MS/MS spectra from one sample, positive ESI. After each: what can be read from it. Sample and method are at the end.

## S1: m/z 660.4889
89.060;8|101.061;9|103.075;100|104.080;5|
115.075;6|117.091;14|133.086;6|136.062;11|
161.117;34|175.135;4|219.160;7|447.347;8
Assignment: Likely formula C32H66O12 ([M+NH4]+, ion C32H70NO12+). Likely class: Organooxygen compounds. Estimated probability 0.90. Observed at 267 s.
Candidates for C32H66O12 [M+NH4]+, with the chance of each: CC(O)COC(C)COC(C)COC(C)COC(C)COC(C)COC(C)COC(C)COC(C)COC(C)COCCO (in silico) (0.08); CC(CO)OCC(C)OCC(C)OCC(C)OCC(C)OCC(C)OCC(C)OCC(C)OCC(C)OCC(C)OCCO (in silico) (0.04); CCOCC(O)COC(C)COC(C)COC(C)COC(C)COC(C)COC(C)COC(C)COC(C)COC(C)CO (0.04); COCCOCCOC(C)COC(C)COC(C)COC(C)COC(C)COC(C)COC(C)COC(C)COCCOC (in silico) (0.03); other (0.81)
Assigned peaks: 89.060: C4H9O2+; 101.061: C5H9O2+; 103.075: C5H11O2+; 115.075: C6H11O2+; 117.091: C6H13O2+; 133.086: C6H13O3+; 161.117: C8H17O3+; 219.160: C11H23O4+

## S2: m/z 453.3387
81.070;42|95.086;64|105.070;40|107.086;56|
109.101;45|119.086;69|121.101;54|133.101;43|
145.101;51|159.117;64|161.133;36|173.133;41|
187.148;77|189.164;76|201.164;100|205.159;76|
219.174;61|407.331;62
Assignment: Ion formula C30H45O3+; adduct and structure open. Likely class: Prenol lipids. Estimated probability 1.00. Observed at 278 s.
Assigned peaks: 81.070: C6H9+; 95.086: C7H11+; 105.070: C8H9+; 107.086: C8H11+; 109.101: C8H13+; 119.086: C9H11+; 121.101: C9H13+; 133.101: C10H13+; 145.101: C11H13+; 159.117: C12H15+; 161.133: C12H17+; 173.133: C13H17+; 187.148: C14H19+; 189.164: C14H21+; 201.164: C15H21+; 205.159: C14H21O+; 219.174: C15H23O+; 407.331: C29H43O+ (CH2O2 lost)

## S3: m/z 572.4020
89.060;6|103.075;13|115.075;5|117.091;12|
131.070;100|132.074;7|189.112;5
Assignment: Likely formula C27H54O11 ([M+NH4]+, ion C27H58NO11+). Likely class: Organooxygen compounds. Estimated probability 0.98. Observed at 250 s.
Candidates for C27H54O11 [M+NH4]+, with the chance of each: CC(O)COC(C)COC(C)COC(C)COC(C)COC(C)COC(C)COC(C)COC(C)C(=O)O (in silico) (0.21); CC(O)COC(C)COC(C)COC(C)C(=O)OC(C)COC(C)COC(C)COC(C)COC(C)CO (0.06); CC(O)COC(C)COC(C)COC(C)COC(C)COC(C)COC(C)COC(C)COCCC(=O)O (0.04); other (0.69)
Assigned peaks: 89.060: C4H9O2+; 103.075: C5H11O2+; 115.075: C6H11O2+; 117.091: C6H13O2+; 131.070: C6H11O3+; 189.112: C9H17O4+

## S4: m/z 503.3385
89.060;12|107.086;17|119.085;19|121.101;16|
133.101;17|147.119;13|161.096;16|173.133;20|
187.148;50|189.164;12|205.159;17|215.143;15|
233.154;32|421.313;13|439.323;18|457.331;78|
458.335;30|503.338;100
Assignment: Likely formula C30H46O6 ([M+H]+, ion C30H47O6+). Likely class: Prenol lipids. Estimated probability 0.95. Observed at 253 s.
Assigned peaks: 107.086: C8H11+; 119.085: C9H11+; 121.101: C9H13+; 133.101: C10H13+; 161.096: C11H13O+; 173.133: C13H17+; 187.148: C14H19+; 189.164: C14H21+; 205.159: C14H21O+; 215.143: C15H19O+; 233.154: C15H21O2+; 421.313: C29H41O2+ (CH6O4 lost); 439.323: C29H43O3+ (CH2O2 + H2O lost); 457.331: C29H45O4+ (CH2O2 lost); 503.338: C30H47O6+ (precursor)

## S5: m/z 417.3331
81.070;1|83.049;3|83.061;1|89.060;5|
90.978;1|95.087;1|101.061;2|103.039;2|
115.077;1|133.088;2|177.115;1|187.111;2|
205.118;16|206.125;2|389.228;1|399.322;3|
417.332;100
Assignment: Ion C22H45N2O5+; neutral C22H44N2O5, RDBE 2; structure open. Observed at 262 s.
Assigned peaks: 81.070: C6H9+; 83.049: C5H7O+; 83.061: C4H7N2+; 95.087: C7H11+; 101.061: C5H9O2+; 103.039: C4H7O3+; 187.111: C13H15O+; 205.118: C8H17N2O4+; 399.322: C22H43N2O4+ (H2O lost); 417.332: C22H45N2O5+ (precursor)

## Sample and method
Species: Zea mays
Acquired on: Q-Exactive
Preparation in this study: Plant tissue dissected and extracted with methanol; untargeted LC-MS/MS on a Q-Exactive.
Sample metadata: material: corn plant tissue; treatment: untreated control; extract: methanol
Data set: Corn-Bacillus Interaction V
